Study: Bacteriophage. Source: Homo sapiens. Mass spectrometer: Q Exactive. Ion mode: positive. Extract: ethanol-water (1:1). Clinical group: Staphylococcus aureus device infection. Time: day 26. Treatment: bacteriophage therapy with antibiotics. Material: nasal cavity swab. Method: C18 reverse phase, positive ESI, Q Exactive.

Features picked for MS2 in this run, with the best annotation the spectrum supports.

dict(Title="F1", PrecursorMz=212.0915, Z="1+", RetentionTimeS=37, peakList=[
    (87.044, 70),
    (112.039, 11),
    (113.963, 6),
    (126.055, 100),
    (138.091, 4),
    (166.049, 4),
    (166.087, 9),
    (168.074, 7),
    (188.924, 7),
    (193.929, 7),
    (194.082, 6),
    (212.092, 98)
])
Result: C10H14NO4+; most likely C10H13NO4 as [M+H]+. No structure assigned.
Assigned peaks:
87.044 C4H7O2+ (C6H7NO2 lost)
112.039 C5H6NO2+ (C5H8O2 lost)
126.055 C6H8NO2+ (C4H6O2 lost)
138.091 C8H12NO+ (C2H2O3 lost)
166.049 C8H8NO3+ (C2H6O lost)
166.087 C9H12NO2+ (CH2O2 lost)
194.082 C10H12NO3+ (H2O lost)
212.092 C10H14NO4+ precursor

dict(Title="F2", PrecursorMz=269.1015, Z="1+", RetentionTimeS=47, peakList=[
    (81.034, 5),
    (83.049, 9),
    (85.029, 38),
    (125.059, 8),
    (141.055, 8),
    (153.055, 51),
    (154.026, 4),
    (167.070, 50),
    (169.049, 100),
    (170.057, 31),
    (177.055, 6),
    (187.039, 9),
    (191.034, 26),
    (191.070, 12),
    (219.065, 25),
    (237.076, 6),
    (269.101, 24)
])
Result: Ion C13H17O6+; neutral C13H16O6, RDBE 6; structure open.
Assigned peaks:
81.034 C5H5O+ (C8H12O5 lost)
83.049 C5H7O+ (C8H10O5 lost)
85.029 C4H5O2+ (C9H12O4 lost)
125.059 C7H9O2+ (C6H8O4 lost)
141.055 C7H9O3+ (C6H8O3 lost)
153.055 C8H9O3+ (C5H8O3 lost)
167.070 C9H11O3+ (C4H6O3 lost)
169.049 C8H9O4+ (C5H8O2 lost)
170.057 C8H10O4+•
177.055 C10H9O3+ (C3H8O3 lost)
187.039 C11H7O3+ (C2H10O3 lost)
191.034 C10H7O4+ (C3H10O2 lost)
191.070 C11H11O3+ (C2H6O3 lost)
219.065 C12H11O4+ (CH6O2 lost)
237.076 C12H13O5+ (CH4O lost)
269.101 C13H17O6+ precursor

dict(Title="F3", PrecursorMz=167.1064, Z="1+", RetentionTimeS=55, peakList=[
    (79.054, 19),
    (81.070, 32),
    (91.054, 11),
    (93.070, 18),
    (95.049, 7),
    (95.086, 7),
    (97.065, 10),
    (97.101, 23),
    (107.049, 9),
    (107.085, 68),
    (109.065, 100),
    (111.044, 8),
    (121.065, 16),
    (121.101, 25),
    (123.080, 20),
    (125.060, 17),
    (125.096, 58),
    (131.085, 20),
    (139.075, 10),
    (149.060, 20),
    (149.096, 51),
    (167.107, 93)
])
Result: The ion is C10H15O2+.
Assigned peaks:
79.054 C6H7+ (C4H8O2 lost)
81.070 C6H9+ (C4H6O2 lost)
91.054 C7H7+ (C3H8O2 lost)
93.070 C7H9+ (C3H6O2 lost)
95.049 C6H7O+ (C4H8O lost)
95.086 C7H11+ (C3H4O2 lost)
97.065 C6H9O+ (C4H6O lost)
97.101 C7H13+ (C3H2O2 lost)
107.049 C7H7O+ (C3H8O lost)
107.085 C8H11+ (C2H4O2 lost)
109.065 C7H9O+ (C3H6O lost)
111.044 C6H7O2+ (C4H8 lost)
121.065 C8H9O+ (C2H6O lost)
121.101 C9H13+ (CH2O2 lost)
123.080 C8H11O+ (C2H4O lost)
125.060 C7H9O2+ (C3H6 lost)
125.096 C8H13O+ (C2H2O lost)
131.085 C10H11+ (2 H2O lost)
139.075 C8H11O2+ (C2H4 lost)
149.096 C10H13O+ (H2O lost)
167.107 C10H15O2+ precursor

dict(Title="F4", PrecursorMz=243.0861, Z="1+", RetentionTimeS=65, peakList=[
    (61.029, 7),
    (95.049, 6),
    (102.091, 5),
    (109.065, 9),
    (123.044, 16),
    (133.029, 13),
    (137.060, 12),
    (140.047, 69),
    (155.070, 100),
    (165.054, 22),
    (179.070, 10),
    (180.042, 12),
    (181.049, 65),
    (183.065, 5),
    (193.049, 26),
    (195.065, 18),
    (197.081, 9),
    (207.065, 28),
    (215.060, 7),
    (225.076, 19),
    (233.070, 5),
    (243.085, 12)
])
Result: C11H15O6+; most likely C11H14O6 as [M+H]+. No structure assigned. Class: Organooxygen compounds.
Ranked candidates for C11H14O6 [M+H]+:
2,3-dihydroxy-1-(4-hydroxy-3,5-dimethoxyphenyl)propan-1-one, COc1cc(C(=O)C(O)CO)cc(OC)c1O, p=0.48
methyl 2-hydroxy-2-(4-hydroxy-3,5-dimethoxyphenyl)acetate, COC(=O)C(O)c1cc(OC)c(O)c(OC)c1, p=0.04
not listed, p=0.48
Assigned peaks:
61.029 C2H5O2+ (C9H10O4 lost)
95.049 C6H7O+ (C5H8O5 lost)
109.065 C7H9O+ (C4H6O5 lost)
123.044 C7H7O2+ (C4H8O4 lost)
133.029 C8H5O2+ (C3H10O4 lost)
137.060 C8H9O2+ (C3H6O4 lost)
140.047 C7H8O3+•
155.070 C8H11O3+ (C3H4O3 lost)
165.054 C9H9O3+ (C2H6O3 lost)
179.070 C10H11O3+ (CH2O2 + H2O lost)
180.042 C9H8O4+•
181.049 C9H9O4+ (C2H6O2 lost)
183.065 C9H11O4+ (C2H4O2 lost)
193.049 C10H9O4+ (CH6O2 lost)
195.065 C10H11O4+ (CH4O2 lost)
197.081 C10H13O4+ (CH2O2 lost)
207.065 C11H11O4+ (2 H2O lost)
225.076 C11H13O5+ (H2O lost)
243.085 C11H15O6+ precursor

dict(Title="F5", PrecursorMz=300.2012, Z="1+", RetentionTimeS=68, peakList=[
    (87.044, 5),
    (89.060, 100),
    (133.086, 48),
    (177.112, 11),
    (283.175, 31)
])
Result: Hexaethylene glycol, OCCOCCOCCOCCOCCOCCO; C12H26O7, [M+NH4]+. No standard was run. Class: Organooxygen compounds.
Ranked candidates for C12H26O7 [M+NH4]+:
Hexaethylene glycol, OCCOCCOCCOCCOCCOCCO, p=0.93
not listed, p=0.07
Assigned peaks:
87.044 C4H7O2+
89.060 C4H9O2+
133.086 C6H13O3+ (C6H17NO4 lost)
283.175 C12H27O7+ (NH3 lost)
